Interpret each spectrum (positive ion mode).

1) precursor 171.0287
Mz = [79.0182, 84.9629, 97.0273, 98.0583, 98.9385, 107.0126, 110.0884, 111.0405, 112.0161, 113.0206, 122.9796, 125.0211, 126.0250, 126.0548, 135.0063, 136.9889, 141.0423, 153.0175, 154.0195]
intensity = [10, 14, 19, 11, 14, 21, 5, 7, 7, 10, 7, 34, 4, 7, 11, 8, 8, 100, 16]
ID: C7H7O5+; most likely C7H6O5 as [M+H]+. No structure assigned. Observed at 2.3 min.
Peak assignments: 153.0175 C7H5O4+ | 97.0273 C5H5O2+ | 79.0182 C5H3O+
Structure candidates for C7H6O5 [M+H]+, most likely first: Phloroglucinol carboxylic acid, O=C(O)c1c(O)cc(O)cc1O, p=17% | 5-hydroxy-2-methyl-4-oxopyran-3-carboxylic acid, Cc1occ(O)c(=O)c1C(=O)O, p=12% | 4-hydroxy-3,5-dioxocyclohexene-1-carboxylic acid, O=C(O)C1=CC(=O)C(O)C(=O)C1, p=9% | something else, p=62%

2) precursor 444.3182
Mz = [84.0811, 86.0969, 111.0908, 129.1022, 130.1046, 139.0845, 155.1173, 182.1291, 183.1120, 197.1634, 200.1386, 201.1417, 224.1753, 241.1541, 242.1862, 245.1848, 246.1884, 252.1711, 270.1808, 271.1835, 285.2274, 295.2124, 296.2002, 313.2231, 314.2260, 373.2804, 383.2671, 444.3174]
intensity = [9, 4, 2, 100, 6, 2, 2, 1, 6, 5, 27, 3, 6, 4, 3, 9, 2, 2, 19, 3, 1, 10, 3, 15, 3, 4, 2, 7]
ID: C21H42N5O5+; most likely C21H41N5O5 as [M+H]+. No structure assigned. Class: Polypeptides. Observed at 4.3 min.
Peak assignments: 444.3174 C21H42N5O5+ (precursor) | 313.2231 C15H29N4O3+ | 295.2124 C15H27N4O2+ | 270.1808 C13H24N3O3+ | 245.1848 C12H25N2O3+ | 241.1541 C12H21N2O3+ | 224.1753 C12H22N3O+ | 200.1386 C9H18N3O2+ | 183.1120 C9H15N2O2+ | 84.0811 C5H10N+

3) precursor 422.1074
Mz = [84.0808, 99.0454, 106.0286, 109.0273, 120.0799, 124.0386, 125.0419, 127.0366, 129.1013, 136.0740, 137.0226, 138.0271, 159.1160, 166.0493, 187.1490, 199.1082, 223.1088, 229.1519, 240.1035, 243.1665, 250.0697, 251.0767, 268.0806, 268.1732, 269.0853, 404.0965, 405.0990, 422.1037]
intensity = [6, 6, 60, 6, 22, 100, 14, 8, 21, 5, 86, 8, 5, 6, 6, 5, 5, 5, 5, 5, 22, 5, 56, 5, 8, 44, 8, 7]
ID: C19H20NO10+; most likely C19H19NO10 as [M+H]+. No structure assigned. Observed at 4.6 min.
Peak assignments: 422.1037 C19H20NO10+ (precursor) | 404.0965 C19H18NO9+ | 268.0806 C12H14NO6+ | 251.0767 C9H15O8+ | 250.0697 C12H12NO5+ | 166.0493 C8H8NO3+ | 159.1160 C12H15+ | 137.0226 C7H5O3+ | 124.0386 C6H6NO2+ | 109.0273 C6H5O2+ | 106.0286 C6H4NO+ | 84.0808 C5H10N+

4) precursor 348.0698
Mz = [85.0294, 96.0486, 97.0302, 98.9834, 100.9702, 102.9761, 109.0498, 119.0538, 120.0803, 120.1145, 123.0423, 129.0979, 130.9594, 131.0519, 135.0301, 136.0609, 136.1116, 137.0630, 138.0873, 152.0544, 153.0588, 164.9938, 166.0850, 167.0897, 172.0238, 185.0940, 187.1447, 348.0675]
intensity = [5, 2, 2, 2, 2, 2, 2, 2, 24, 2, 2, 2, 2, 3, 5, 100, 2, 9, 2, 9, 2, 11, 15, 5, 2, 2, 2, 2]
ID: Ion formula C10H15N5O7P+; adduct and structure open. Class: Purine nucleotides. Observed at 1.4 min.
Peak assignments: 348.0675 C10H15N5O7P+ (precursor) | 164.9938 C4H6O5P+ | 135.0301 C5H3N4O+

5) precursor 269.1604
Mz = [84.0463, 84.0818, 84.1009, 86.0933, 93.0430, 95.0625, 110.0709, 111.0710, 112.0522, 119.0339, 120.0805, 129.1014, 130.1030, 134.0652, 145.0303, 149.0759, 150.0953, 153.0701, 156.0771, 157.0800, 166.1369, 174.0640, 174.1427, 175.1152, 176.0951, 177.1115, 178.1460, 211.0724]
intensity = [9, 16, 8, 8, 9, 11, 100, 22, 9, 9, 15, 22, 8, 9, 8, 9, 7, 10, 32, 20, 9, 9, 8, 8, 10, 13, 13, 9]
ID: Ion formula C12H21N4O3+; adduct and structure open. Class: Carboxylic acids and derivatives. May be an in-source fragment. Observed at 3.8 min.
Peak assignments: 178.1460 C11H18N2+• | 156.0771 C6H10N3O2+ | 110.0709 C5H8N3+

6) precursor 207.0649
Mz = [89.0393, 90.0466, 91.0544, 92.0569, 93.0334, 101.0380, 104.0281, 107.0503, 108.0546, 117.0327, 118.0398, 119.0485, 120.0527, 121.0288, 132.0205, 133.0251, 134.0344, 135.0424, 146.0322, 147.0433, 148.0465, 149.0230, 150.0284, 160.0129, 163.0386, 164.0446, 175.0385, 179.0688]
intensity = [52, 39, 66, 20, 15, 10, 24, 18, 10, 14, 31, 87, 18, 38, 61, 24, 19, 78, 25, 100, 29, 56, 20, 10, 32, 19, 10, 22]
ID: Ion formula C11H11O4+; adduct and structure open. May be an in-source fragment. Observed at 5.1 min.
Peak assignments: 175.0385 C10H7O3+ | 163.0386 C9H7O3+ | 149.0230 C8H5O3+ | 147.0433 C9H7O2+ | 121.0288 C7H5O2+ | 119.0485 C8H7O+ | 117.0327 C8H5O+ | 101.0380 C8H5+ | 93.0334 C6H5O+ | 91.0544 C7H7+ | 90.0466 C7H6+• | 89.0393 C7H5+

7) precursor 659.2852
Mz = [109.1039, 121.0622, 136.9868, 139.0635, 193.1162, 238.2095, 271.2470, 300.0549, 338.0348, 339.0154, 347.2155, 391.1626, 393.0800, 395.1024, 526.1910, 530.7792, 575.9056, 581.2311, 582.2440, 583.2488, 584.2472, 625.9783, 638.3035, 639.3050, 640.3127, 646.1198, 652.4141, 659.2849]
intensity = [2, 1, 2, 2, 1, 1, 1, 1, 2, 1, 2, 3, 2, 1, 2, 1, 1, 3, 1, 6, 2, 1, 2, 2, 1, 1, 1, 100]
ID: Level 4: C32H35FN10O5 | [M+H]+. Observed at 11.0 min.
Peak assignments: 659.2849 C32H36FN10O5+ (precursor) | 584.2472 C30H32N8O5+• | 583.2488 C29H31N10O4+ | 582.2440 C31H32N7O5+ | 526.1910 C30H21FN9+

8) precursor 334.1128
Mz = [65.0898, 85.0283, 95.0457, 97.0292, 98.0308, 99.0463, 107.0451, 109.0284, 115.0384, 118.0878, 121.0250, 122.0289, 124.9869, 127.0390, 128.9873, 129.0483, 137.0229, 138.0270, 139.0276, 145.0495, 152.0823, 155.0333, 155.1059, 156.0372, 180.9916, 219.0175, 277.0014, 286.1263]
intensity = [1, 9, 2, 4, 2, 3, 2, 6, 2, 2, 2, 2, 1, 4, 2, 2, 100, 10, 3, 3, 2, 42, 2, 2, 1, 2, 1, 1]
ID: C13H20NO9+; most likely C13H16O9 as [M+NH4]+. No structure assigned. Observed at 2.9 min.
Peak assignments: 155.0333 C7H7O4+ | 137.0229 C7H5O3+ | 127.0390 C6H7O3+ | 109.0284 C6H5O2+ | 85.0283 C4H5O2+
Structure candidates for C13H16O9 [M+NH4]+, most likely first: 2,3-dihydroxybenzoic acid 3-O-glucoside, O=C(O)c1cccc(OC2OC(CO)C(O)C(O)C2O)c1O, p=4% | 2,5-dihydroxybenzoic acid 2-O-glucoside, O=C(O)c1cc(O)ccc1OC1OC(CO)C(O)C(O)C1O, p=3% | gentisic acid 5-O-beta-glucoside, O=C(O)c1cc(OC2OC(CO)C(O)C(O)C2O)ccc1O, p=3% | something else, p=90%

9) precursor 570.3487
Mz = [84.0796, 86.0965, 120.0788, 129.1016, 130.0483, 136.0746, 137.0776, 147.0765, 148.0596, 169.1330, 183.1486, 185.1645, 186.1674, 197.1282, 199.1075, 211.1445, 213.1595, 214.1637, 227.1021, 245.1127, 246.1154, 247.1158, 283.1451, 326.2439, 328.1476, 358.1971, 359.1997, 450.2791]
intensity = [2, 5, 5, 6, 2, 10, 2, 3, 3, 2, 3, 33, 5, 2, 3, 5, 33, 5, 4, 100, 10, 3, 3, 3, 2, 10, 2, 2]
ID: C27H48N5O8+; most likely C27H47N5O8 as [M+H]+. No structure assigned. Class: Polypeptides. Observed at 5.0 min.
Peak assignments: 358.1971 C16H28N3O6+ | 245.1127 C10H17N2O5+ | 213.1595 C11H21N2O2+ | 211.1445 C11H19N2O2+ | 185.1645 C10H21N2O+ | 136.0746 C8H10NO+ | 86.0965 C5H12N+

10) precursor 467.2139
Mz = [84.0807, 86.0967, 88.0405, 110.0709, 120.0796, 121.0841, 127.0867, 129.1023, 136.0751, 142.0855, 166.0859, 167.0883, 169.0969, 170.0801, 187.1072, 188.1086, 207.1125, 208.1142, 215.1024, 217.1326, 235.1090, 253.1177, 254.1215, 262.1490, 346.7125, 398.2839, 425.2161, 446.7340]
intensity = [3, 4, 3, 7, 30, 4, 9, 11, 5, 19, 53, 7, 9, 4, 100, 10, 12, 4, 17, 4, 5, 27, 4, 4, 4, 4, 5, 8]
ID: C21H31N4O8+; most likely C21H30N4O8 as [M+H]+. No structure assigned. Class: Polypeptides. Observed at 4.7 min.
Peak assignments: 253.1177 C12H17N2O4+ | 217.1326 C13H17N2O+ | 215.1024 C9H15N2O4+ | 207.1125 C11H15N2O2+ | 187.1072 C8H15N2O3+ | 170.0801 C8H12NO3+ | 169.0969 C8H13N2O2+ | 166.0859 C9H12NO2+ | 142.0855 C7H12NO2+ | 136.0751 C8H10NO+ | 127.0867 C6H11N2O+ | 110.0709 C5H8N3+ | 86.0967 C5H12N+
Structure candidates for C21H30N4O8 [M+H]+, most likely first: CC(C)C(NC(=O)C(N)CC(=O)O)C(=O)NC(CO)C(=O)NC(Cc1ccccc1)C(=O)O (in silico), p=17% | O=CNC(CCCCNCC(=O)O)C(=O)NC(CO)C(=O)NC(Cc1ccccc1)C(=O)O (in silico), p=3% | something else, p=80%

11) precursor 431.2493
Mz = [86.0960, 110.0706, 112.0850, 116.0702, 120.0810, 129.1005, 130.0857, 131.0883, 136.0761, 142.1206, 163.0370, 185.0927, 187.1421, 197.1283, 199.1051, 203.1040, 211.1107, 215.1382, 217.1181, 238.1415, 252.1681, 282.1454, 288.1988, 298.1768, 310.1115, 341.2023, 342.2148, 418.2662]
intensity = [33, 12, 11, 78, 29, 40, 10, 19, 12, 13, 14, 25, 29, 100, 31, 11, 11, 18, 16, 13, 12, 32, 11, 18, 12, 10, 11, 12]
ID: C19H35N4O7+; most likely C19H34N4O7 as [M+H]+. No structure assigned. Observed at 4.2 min.
Peak assignments: 342.2148 C17H30N2O5+• | 341.2023 C12H29N4O7+ | 217.1181 C9H17N2O4+ | 215.1382 C10H19N2O3+ | 211.1107 C15H15O+ | 203.1040 C11H13N3O+• | 197.1283 C10H17N2O2+ | 163.0370 C7H5N3O2+• | 136.0761 C8H10NO+ | 130.0857 C6H12NO2+ | 116.0702 C5H10NO2+ | 110.0706 C5H8N3+ | 86.0960 C5H12N+
Structure candidates for C19H34N4O7 [M+H]+, most likely first: CC(C)CC(N)C(=O)NC(C(=O)NC(C(=O)N1CCCC1C(=O)O)C(C)O)C(C)O (in silico), p=7% | CCC(C)C(N)C(=O)NC(C(=O)NC(C(=O)N1CCCC1C(=O)O)C(C)O)C(C)O (in silico), p=4% | something else, p=89%

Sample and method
Species: Solanum tuberosum
MS platform: maXis Impact
Flesh color: White
Strain: Atlantic
Method: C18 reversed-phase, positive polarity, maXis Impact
Treatment: Steamed
Material: potato tuber
Data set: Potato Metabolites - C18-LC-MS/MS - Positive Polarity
